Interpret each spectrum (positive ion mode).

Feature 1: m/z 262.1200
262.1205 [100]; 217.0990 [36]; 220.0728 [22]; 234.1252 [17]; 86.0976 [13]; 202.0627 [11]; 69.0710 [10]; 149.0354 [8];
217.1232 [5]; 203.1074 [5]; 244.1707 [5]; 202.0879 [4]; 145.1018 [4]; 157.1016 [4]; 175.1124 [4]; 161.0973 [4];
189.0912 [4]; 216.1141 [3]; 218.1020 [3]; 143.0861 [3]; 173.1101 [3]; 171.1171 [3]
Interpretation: C13H15N3O3, [M+H]+: Imazapyr or an isomer (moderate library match). CC(C)C1(C)N=C(c2ncccc2C(=O)O)NC1=O. Retention 5.3 min.
Annotated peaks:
- m/z 69.0710 C5H9+
- m/z 86.0976 C5H12N+
- m/z 149.0354 C7H5N2O2+
- m/z 202.0627 C10H8N3O2+ (C3H8O lost)
- m/z 216.1141 C12H14N3O+ (CH2O2 lost)
- m/z 217.0990 C12H13N2O2+ (CH3NO lost)
- m/z 220.0728 C10H10N3O3+ (C3H6 lost)
- m/z 234.1252 C12H16N3O2+ (CO lost)
- m/z 262.1205 C13H16N3O3+ precursor

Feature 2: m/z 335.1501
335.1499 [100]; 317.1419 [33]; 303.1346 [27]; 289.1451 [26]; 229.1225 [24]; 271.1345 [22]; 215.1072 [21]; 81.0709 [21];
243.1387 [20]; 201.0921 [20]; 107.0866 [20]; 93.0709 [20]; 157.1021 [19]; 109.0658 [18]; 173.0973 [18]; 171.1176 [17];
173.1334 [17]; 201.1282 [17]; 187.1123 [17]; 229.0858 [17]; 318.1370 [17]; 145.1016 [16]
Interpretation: Ion C18H23O6+, likely [M+H]+ of C18H22O6; structure open. Estimated probability 0.91. Retention 5.3 min.
Annotated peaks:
- m/z 81.0709 C6H9+
- m/z 93.0709 C7H9+
- m/z 107.0866 C8H11+
- m/z 109.0658 C7H9O+
- m/z 145.1016 C11H13+
- m/z 157.1021 C12H13+
- m/z 171.1176 C13H15+
- m/z 173.0973 C12H13O+
- m/z 173.1334 C13H17+
- m/z 187.1123 C13H15O+
- m/z 201.0921 C13H13O2+
- m/z 201.1282 C14H17O+
- m/z 215.1072 C14H15O2+
- m/z 229.1225 C15H17O2+
- m/z 243.1387 C16H19O2+ (C2H4O4 lost)
- m/z 271.1345 C17H19O3+ (CH2O2 + H2O lost)
- m/z 289.1451 C17H21O4+ (CH2O2 lost)
- m/z 317.1419 C18H21O5+ (H2O lost)
- m/z 335.1499 C18H23O6+ precursor

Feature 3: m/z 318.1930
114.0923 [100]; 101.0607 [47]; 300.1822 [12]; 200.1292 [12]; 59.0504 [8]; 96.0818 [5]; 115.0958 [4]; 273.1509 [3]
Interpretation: Ion C15H28NO6+, likely [M+H]+ of C15H27NO6; structure open. Estimated probability 0.96. Retention 5.5 min.
Annotated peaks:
- m/z 59.0504 C3H7O+
- m/z 96.0818 C6H10N+
- m/z 101.0607 C5H9O2+
- m/z 114.0923 C6H12NO+
- m/z 200.1292 C10H18NO3+
- m/z 300.1822 C15H26NO5+ (H2O lost)

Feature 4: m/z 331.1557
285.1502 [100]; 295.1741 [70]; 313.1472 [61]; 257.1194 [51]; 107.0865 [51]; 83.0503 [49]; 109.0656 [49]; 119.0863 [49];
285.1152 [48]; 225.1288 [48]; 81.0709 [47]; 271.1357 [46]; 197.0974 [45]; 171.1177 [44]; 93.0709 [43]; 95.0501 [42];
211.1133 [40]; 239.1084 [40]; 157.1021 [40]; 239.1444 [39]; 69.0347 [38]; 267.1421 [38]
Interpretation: Ion formula C19H23O5+; adduct and structure open. Estimated probability 1.00. Retention 5.6 min.
Annotated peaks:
- m/z 69.0347 C4H5O+
- m/z 81.0709 C6H9+
- m/z 83.0503 C5H7O+
- m/z 93.0709 C7H9+
- m/z 95.0501 C6H7O+
- m/z 107.0865 C8H11+
- m/z 109.0656 C7H9O+
- m/z 119.0863 C9H11+
- m/z 157.1021 C12H13+
- m/z 171.1177 C13H15+
- m/z 197.0974 C14H13O+
- m/z 211.1133 C15H15O+
- m/z 225.1288 C16H17O+
- m/z 239.1084 C16H15O2+ (C3H8O3 lost)
- m/z 239.1444 C17H19O+ (C2H4O4 lost)
- m/z 257.1194 C16H17O3+ (C3H6O2 lost)
- m/z 271.1357 C17H19O3+ (C2H4O2 lost)
- m/z 285.1152 C17H17O4+ (C2H6O lost)
- m/z 285.1502 C18H21O3+ (CH2O2 lost)
- m/z 313.1472 C19H21O4+ (H2O lost)

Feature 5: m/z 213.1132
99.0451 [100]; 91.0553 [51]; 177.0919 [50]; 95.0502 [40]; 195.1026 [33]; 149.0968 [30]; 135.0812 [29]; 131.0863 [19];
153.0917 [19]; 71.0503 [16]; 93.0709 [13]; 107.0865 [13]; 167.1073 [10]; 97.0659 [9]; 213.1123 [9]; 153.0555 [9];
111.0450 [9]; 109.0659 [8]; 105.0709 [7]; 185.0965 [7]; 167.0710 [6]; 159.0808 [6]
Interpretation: Ion formula C11H17O4+; adduct and structure open. Estimated probability 1.00. Retention 5.3 min.
Annotated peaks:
- m/z 71.0503 C4H7O+
- m/z 91.0553 C7H7+
- m/z 93.0709 C7H9+
- m/z 95.0502 C6H7O+
- m/z 97.0659 C6H9O+
- m/z 99.0451 C5H7O2+
- m/z 105.0709 C8H9+
- m/z 107.0865 C8H11+
- m/z 109.0659 C7H9O+
- m/z 111.0450 C6H7O2+
- m/z 131.0863 C10H11+ (CH6O4 lost)
- m/z 149.0968 C10H13O+ (CH2O2 + H2O lost)
- m/z 153.0555 C8H9O3+ (C3H8O lost)
- m/z 153.0917 C9H13O2+ (C2H4O2 lost)
- m/z 159.0808 C11H11O+ (3 H2O lost)
- m/z 167.0710 C9H11O3+ (C2H6O lost)
- m/z 167.1073 C10H15O2+ (CH2O2 lost)
- m/z 177.0919 C11H13O2+ (2 H2O lost)
- m/z 195.1026 C11H15O3+ (H2O lost)
- m/z 213.1123 C11H17O4+ precursor

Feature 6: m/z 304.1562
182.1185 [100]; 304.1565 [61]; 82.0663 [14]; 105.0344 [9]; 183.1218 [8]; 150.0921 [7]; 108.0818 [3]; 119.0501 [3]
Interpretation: Ion C17H22NO4+, likely [M+H]+ of C17H21NO4; structure open. Likely class: Benzene and substituted derivatives. Estimated probability 0.98. Retention 5.1 min.
Annotated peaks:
- m/z 82.0663 C5H8N+
- m/z 105.0344 C7H5O+
- m/z 150.0921 C9H12NO+
- m/z 182.1185 C10H16NO2+
- m/z 304.1565 C17H22NO4+ precursor

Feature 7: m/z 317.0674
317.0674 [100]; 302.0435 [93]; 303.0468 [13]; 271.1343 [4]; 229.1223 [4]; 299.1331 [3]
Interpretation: Ion formula C16H13O7+; adduct and structure open. Estimated probability 1.00. Retention 5.1 min.
Annotated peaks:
- m/z 302.0435 C15H10O7+•
- m/z 317.0674 C16H13O7+ precursor

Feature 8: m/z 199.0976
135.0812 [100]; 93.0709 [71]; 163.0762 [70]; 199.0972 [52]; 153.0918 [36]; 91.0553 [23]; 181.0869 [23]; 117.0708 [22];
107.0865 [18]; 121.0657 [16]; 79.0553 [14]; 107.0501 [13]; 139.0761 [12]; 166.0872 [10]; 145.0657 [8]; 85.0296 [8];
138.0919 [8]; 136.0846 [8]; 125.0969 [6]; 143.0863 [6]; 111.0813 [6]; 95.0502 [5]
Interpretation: Ion C10H15O4+, likely [M+H]+ of C10H14O4; structure open. Estimated probability 0.86. Retention 5.2 min.
Annotated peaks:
- m/z 79.0553 C6H7+
- m/z 85.0296 C4H5O2+
- m/z 91.0553 C7H7+
- m/z 93.0709 C7H9+
- m/z 95.0502 C6H7O+
- m/z 107.0501 C7H7O+ (C3H8O3 lost)
- m/z 107.0865 C8H11+ (C2H4O4 lost)
- m/z 111.0813 C7H11O+ (C3H4O3 lost)
- m/z 117.0708 C9H9+ (CH6O4 lost)
- m/z 121.0657 C8H9O+ (C2H6O3 lost)
- m/z 125.0969 C8H13O+ (C2H2O3 lost)
- m/z 139.0761 C8H11O2+ (C2H4O2 lost)
- m/z 145.0657 C10H9O+ (3 H2O lost)
- m/z 153.0918 C9H13O2+ (CH2O2 lost)
- m/z 163.0762 C10H11O2+ (2 H2O lost)
- m/z 181.0869 C10H13O3+ (H2O lost)
- m/z 199.0972 C10H15O4+ precursor

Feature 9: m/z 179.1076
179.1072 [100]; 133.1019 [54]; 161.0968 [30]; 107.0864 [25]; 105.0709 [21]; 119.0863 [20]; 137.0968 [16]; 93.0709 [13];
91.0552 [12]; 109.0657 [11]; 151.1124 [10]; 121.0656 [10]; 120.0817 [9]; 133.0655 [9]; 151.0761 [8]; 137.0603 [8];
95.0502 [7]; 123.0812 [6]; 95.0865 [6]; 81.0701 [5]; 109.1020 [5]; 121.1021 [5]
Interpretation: Formula only (level 4): ion C11H15O2+; adduct uncertain. Retention 5.3 min.
Annotated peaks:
- m/z 81.0701 C6H9+ (C5H6O2 lost)
- m/z 91.0552 C7H7+ (C4H8O2 lost)
- m/z 93.0709 C7H9+ (C4H6O2 lost)
- m/z 95.0502 C6H7O+ (C5H8O lost)
- m/z 95.0865 C7H11+ (C4H4O2 lost)
- m/z 105.0709 C8H9+ (C3H6O2 lost)
- m/z 107.0864 C8H11+ (C3H4O2 lost)
- m/z 109.0657 C7H9O+ (C4H6O lost)
- m/z 109.1020 C8H13+ (C3H2O2 lost)
- m/z 119.0863 C9H11+ (C2H4O2 lost)
- m/z 121.0656 C8H9O+ (C3H6O lost)
- m/z 133.0655 C9H9O+ (C2H6O lost)
- m/z 137.0603 C8H9O2+ (C3H6 lost)
- m/z 137.0968 C9H13O+ (C2H2O lost)
- m/z 151.0761 C9H11O2+ (C2H4 lost)
- m/z 151.1124 C10H15O+ (CO lost)
- m/z 161.0968 C11H13O+ (H2O lost)
- m/z 179.1072 C11H15O2+ precursor

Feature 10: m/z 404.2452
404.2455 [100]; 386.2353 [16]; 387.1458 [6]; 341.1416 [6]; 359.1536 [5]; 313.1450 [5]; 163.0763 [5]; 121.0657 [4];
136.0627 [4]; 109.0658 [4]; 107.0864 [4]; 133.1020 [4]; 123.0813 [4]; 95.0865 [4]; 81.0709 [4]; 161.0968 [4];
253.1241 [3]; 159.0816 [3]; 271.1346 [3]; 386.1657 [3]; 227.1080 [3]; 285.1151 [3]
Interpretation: Ion formula C23H34NO5+; adduct and structure open. Estimated probability 0.90. Retention 5.3 min.
Annotated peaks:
- m/z 81.0709 C6H9+
- m/z 95.0865 C7H11+
- m/z 107.0864 C8H11+
- m/z 109.0658 C7H9O+
- m/z 121.0657 C8H9O+
- m/z 159.0816 C11H11O+
- m/z 161.0968 C11H13O+
- m/z 163.0763 C10H11O2+
- m/z 227.1080 C15H15O2+
- m/z 271.1346 C17H19O3+
- m/z 386.2353 C23H32NO4+ (H2O lost)
- m/z 404.2455 C23H34NO5+ precursor

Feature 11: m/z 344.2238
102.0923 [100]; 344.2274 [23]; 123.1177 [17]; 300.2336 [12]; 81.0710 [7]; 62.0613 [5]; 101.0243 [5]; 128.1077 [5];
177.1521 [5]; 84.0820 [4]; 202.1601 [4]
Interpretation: Ion formula C21H30NO3+; adduct and structure open. Estimated probability 0.98. Retention 5.2 min.
Annotated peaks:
- m/z 62.0613 C2H8NO+
- m/z 81.0710 C6H9+
- m/z 101.0243 C4H5O3+
- m/z 102.0923 C5H12NO+
- m/z 123.1177 C9H15+
- m/z 128.1077 C7H14NO+
- m/z 300.2336 C20H30NO+ (CO2 lost)
- m/z 344.2274 C21H30NO3+ precursor

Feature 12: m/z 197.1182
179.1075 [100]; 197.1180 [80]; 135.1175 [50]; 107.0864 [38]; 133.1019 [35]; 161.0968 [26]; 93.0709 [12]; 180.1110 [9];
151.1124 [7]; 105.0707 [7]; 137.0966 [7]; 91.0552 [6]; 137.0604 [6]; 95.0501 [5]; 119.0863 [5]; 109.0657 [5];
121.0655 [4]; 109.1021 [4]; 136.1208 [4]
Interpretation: [M+H]+ of Loliolide (C11H16O3); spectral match. CC1(C)CC(O)CC2(C)OC(=O)C=C12 Isomers are not excluded. Retention 5.5 min.
Annotated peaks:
- m/z 91.0552 C7H7+
- m/z 93.0709 C7H9+
- m/z 95.0501 C6H7O+
- m/z 105.0707 C8H9+ (C3H8O3 lost)
- m/z 107.0864 C8H11+ (C3H6O3 lost)
- m/z 109.0657 C7H9O+ (C4H8O2 lost)
- m/z 109.1021 C8H13+ (C3H4O3 lost)
- m/z 119.0863 C9H11+ (C2H6O3 lost)
- m/z 121.0655 C8H9O+ (C3H8O2 lost)
- m/z 135.1175 C10H15+ (CH2O3 lost)
- m/z 137.0604 C8H9O2+ (C3H8O lost)
- m/z 137.0966 C9H13O+ (C2H4O2 lost)
- m/z 151.1124 C10H15O+ (CH2O2 lost)
- m/z 161.0968 C11H13O+ (2 H2O lost)
- m/z 179.1075 C11H15O2+ (H2O lost)
- m/z 197.1180 C11H17O3+ precursor

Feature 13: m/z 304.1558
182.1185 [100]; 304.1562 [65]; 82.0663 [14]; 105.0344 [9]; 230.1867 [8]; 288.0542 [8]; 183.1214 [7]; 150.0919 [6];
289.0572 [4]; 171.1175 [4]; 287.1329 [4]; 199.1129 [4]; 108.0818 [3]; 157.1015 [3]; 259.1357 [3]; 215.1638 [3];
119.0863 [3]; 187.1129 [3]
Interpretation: Ion C17H22NO4+, likely [M+H]+ of C17H21NO4; structure open. Likely class: Benzene and substituted derivatives. Estimated probability 0.98. Retention 5.4 min.
Annotated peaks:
- m/z 82.0663 C5H8N+
- m/z 105.0344 C7H5O+
- m/z 150.0919 C9H12NO+
- m/z 171.1175 C13H15+
- m/z 182.1185 C10H16NO2+
- m/z 304.1562 C17H22NO4+ precursor

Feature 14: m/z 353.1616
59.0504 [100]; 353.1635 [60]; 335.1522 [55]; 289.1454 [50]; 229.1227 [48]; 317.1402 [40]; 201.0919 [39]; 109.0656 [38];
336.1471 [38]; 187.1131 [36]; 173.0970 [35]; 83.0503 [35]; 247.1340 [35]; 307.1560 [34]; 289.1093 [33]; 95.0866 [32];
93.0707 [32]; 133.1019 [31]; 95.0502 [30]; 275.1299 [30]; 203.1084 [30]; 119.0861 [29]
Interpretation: Ion C18H25O7+, likely [M+H]+ of C18H24O7; structure open. Estimated probability 0.91. Retention 5.6 min.
Candidates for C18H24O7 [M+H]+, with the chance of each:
- C=C(C)C1C2OC(=O)C1C1(O)C3OC3C3(CCC(C)(O)O3)C1(C)C2O (0.15)
- CC1C(=O)OC2CC34C5CC(C(C)(C)C)C3C(O)OC4(C(=O)O5)C21O (0.12)
- CC1OC2(CC1=O)C1OC1C1(O)C3C(=O)OC(C3C(C)C)C(O)C21C (in silico) (0.03)
- something else (0.70)
Annotated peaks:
- m/z 59.0504 C3H7O+
- m/z 83.0503 C5H7O+
- m/z 93.0707 C7H9+
- m/z 95.0502 C6H7O+
- m/z 95.0866 C7H11+
- m/z 109.0656 C7H9O+
- m/z 119.0861 C9H11+
- m/z 173.0970 C12H13O+
- m/z 187.1131 C13H15O+
- m/z 201.0919 C13H13O2+
- m/z 203.1084 C13H15O2+
- m/z 229.1227 C15H17O2+
- m/z 247.1340 C15H19O3+
- m/z 275.1299 C16H19O4+ (C2H6O3 lost)
- m/z 289.1093 C16H17O5+ (C2H8O2 lost)
- m/z 289.1454 C17H21O4+ (CH2O2 + H2O lost)
- m/z 307.1560 C17H23O5+ (CH2O2 lost)
- m/z 317.1402 C18H21O5+ (2 H2O lost)
- m/z 335.1522 C18H23O6+ (H2O lost)
- m/z 353.1635 C18H25O7+ precursor

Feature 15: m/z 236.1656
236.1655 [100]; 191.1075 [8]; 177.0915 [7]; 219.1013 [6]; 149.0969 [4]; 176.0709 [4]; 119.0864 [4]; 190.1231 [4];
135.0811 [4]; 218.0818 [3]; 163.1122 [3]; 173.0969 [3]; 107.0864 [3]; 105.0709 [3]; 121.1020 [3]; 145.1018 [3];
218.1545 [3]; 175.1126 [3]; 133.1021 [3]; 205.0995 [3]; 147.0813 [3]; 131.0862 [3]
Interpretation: Ion formula C14H22NO2+; adduct and structure open. Estimated probability 0.99. Retention 5.2 min.
Annotated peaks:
- m/z 105.0709 C8H9+
- m/z 107.0864 C8H11+
- m/z 119.0864 C9H11+
- m/z 131.0862 C10H11+
- m/z 145.1018 C11H13+ (C3H9NO2 lost)
- m/z 147.0813 C10H11O+ (C4H11NO lost)
- m/z 149.0969 C10H13O+ (C4H9NO lost)
- m/z 163.1122 C11H15O+ (C3H7NO lost)
- m/z 173.0969 C12H13O+ (C2H9NO lost)
- m/z 175.1126 C12H15O+ (C2H7NO lost)
- m/z 177.0915 C11H13O2+ (C3H9N lost)
- m/z 190.1231 C12H16NO+ (C2H6O lost)
- m/z 191.1075 C12H15O2+ (C2H7N lost)
- m/z 218.1545 C14H20NO+ (H2O lost)
- m/z 236.1655 C14H22NO2+ precursor

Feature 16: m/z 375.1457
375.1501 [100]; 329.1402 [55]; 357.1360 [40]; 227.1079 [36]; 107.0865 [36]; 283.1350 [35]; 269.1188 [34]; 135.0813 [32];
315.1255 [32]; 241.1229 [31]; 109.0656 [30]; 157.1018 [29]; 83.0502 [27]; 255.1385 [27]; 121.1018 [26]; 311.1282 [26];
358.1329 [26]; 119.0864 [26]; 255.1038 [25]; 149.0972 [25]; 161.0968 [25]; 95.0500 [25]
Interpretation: Ion C20H23O7+, likely [M+H]+ of C20H22O7; structure open. Estimated probability 0.95. Retention 5.3 min.
Annotated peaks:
- m/z 83.0502 C5H7O+
- m/z 95.0500 C6H7O+
- m/z 107.0865 C8H11+
- m/z 109.0656 C7H9O+
- m/z 119.0864 C9H11+
- m/z 149.0972 C10H13O+
- m/z 157.1018 C12H13+
- m/z 161.0968 C11H13O+
- m/z 227.1079 C15H15O2+
- m/z 241.1229 C16H17O2+
- m/z 255.1038 C16H15O3+
- m/z 255.1385 C17H19O2+
- m/z 269.1188 C17H17O3+
- m/z 283.1350 C18H19O3+ (C2H4O4 lost)
- m/z 311.1282 C19H19O4+ (CH2O2 + H2O lost)
- m/z 315.1255 C18H19O5+ (C2H4O2 lost)
- m/z 329.1402 C19H21O5+ (CH2O2 lost)
- m/z 357.1360 C20H21O6+ (H2O lost)
- m/z 375.1501 C20H23O7+ precursor

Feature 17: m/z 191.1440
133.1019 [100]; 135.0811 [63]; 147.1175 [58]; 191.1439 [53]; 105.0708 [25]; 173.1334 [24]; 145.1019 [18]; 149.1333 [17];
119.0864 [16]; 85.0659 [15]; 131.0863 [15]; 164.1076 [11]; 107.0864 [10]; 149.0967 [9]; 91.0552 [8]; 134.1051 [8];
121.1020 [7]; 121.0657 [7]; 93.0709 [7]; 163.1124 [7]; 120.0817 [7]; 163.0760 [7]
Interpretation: Ion formula C13H19O+; adduct and structure open. Estimated probability 1.00. Retention 5.1 min.
Annotated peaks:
- m/z 85.0659 C5H9O+
- m/z 91.0552 C7H7+
- m/z 93.0709 C7H9+ (C6H10O lost)
- m/z 105.0708 C8H9+ (C5H10O lost)
- m/z 107.0864 C8H11+ (C5H8O lost)
- m/z 119.0864 C9H11+ (C4H8O lost)
- m/z 121.0657 C8H9O+ (C5H10 lost)
- m/z 131.0863 C10H11+ (C3H8O lost)
- m/z 145.1019 C11H13+ (C2H6O lost)
- m/z 147.1175 C11H15+ (C2H4O lost)
- m/z 149.0967 C10H13O+ (C3H6 lost)
- m/z 149.1333 C11H17+ (C2H2O lost)
- m/z 163.1124 C11H15O+ (C2H4 lost)
- m/z 173.1334 C13H17+ (H2O lost)
- m/z 191.1439 C13H19O+ precursor

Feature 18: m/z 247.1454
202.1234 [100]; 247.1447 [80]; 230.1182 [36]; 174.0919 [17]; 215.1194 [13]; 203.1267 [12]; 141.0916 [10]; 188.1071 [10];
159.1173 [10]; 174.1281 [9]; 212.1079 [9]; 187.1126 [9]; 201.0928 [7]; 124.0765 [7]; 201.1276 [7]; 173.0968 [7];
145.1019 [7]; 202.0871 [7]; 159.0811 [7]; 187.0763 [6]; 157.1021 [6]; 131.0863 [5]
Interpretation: Ion formula C14H19N2O2+; adduct and structure open. Estimated probability 1.00. Retention 5.1 min.
Annotated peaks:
- m/z 124.0765 C7H10NO+
- m/z 131.0863 C10H11+
- m/z 141.0916 C8H13O2+
- m/z 145.1019 C11H13+
- m/z 157.1021 C12H13+ (C2H6N2O2 lost)
- m/z 159.0811 C11H11O+ (C3H8N2O lost)
- m/z 159.1173 C12H15+ (C2H4N2O2 lost)
- m/z 173.0968 C12H13O+ (C2H6N2O lost)
- m/z 174.0919 C11H12NO+ (C3H7NO lost)
- m/z 174.1281 C12H16N+ (C2H3NO2 lost)
- m/z 187.0763 C12H11O2+ (C2H8N2 lost)
- m/z 187.1126 C13H15O+ (CH4N2O lost)
- m/z 188.1071 C12H14NO+ (C2H5NO lost)
- m/z 201.0928 C13H13O2+ (CH6N2 lost)
- m/z 202.0871 C12H12NO2+ (C2H7N lost)
- m/z 202.1234 C13H16NO+ (CH3NO lost)
- m/z 212.1079 C14H14NO+ (H2O + NH3 lost)
- m/z 215.1194 C13H15N2O+ (CH4O lost)
- m/z 230.1182 C14H16NO2+ (NH3 lost)
- m/z 247.1447 C14H19N2O2+ precursor

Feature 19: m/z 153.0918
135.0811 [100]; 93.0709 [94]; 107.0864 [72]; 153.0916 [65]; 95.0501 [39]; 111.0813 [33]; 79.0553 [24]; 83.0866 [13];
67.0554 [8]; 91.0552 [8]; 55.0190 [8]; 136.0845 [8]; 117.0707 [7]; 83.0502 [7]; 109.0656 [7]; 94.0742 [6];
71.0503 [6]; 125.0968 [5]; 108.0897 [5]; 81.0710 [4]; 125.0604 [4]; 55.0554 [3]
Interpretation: Ion formula C9H13O2+; adduct and structure open. Estimated probability 1.00. Retention 5.5 min.
Annotated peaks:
- m/z 55.0190 C3H3O+ (C6H10O lost)
- m/z 67.0554 C5H7+ (C4H6O2 lost)
- m/z 71.0503 C4H7O+ (C5H6O lost)
- m/z 79.0553 C6H7+ (C3H6O2 lost)
- m/z 83.0502 C5H7O+ (C4H6O lost)
- m/z 83.0866 C6H11+ (C3H2O2 lost)
- m/z 91.0552 C7H7+ (C2H6O2 lost)
- m/z 93.0709 C7H9+ (C2H4O2 lost)
- m/z 95.0501 C6H7O+ (C3H6O lost)
- m/z 107.0864 C8H11+ (CH2O2 lost)
- m/z 109.0656 C7H9O+ (C2H4O lost)
- m/z 111.0813 C7H11O+ (C2H2O lost)
- m/z 117.0707 C9H9+ (2 H2O lost)
- m/z 125.0968 C8H13O+ (CO lost)
- m/z 153.0916 C9H13O2+ precursor

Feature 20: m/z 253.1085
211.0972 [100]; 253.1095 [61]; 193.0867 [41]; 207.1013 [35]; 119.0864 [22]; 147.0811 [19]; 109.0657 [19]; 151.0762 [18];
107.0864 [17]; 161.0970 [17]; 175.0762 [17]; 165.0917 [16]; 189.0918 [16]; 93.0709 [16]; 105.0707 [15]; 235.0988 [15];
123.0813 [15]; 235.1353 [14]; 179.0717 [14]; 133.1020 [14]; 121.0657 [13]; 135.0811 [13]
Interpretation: Ion formula C13H17O5+; adduct and structure open. Estimated probability 1.00. Retention 5.2 min.
Annotated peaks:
- m/z 93.0709 C7H9+
- m/z 105.0707 C8H9+
- m/z 107.0864 C8H11+
- m/z 109.0657 C7H9O+
- m/z 119.0864 C9H11+
- m/z 121.0657 C8H9O+
- m/z 147.0811 C10H11O+
- m/z 151.0762 C9H11O2+
- m/z 161.0970 C11H13O+ (C2H4O4 lost)
- m/z 165.0917 C10H13O2+ (C3H4O3 lost)
- m/z 175.0762 C11H11O2+ (C2H6O3 lost)
- m/z 179.0717 C10H11O3+ (C3H6O2 lost)
- m/z 189.0918 C12H13O2+ (CH2O2 + H2O lost)
- m/z 193.0867 C11H13O3+ (C2H4O2 lost)
- m/z 211.0972 C11H15O4+ (C2H2O lost)
- m/z 235.0988 C13H15O4+ (H2O lost)
- m/z 253.1095 C13H17O5+ precursor

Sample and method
Listed for the study as a whole: Synechococcus, environmental samples
MS platform: Q Exactive
This injection: method: Pos mode, MS2
Study: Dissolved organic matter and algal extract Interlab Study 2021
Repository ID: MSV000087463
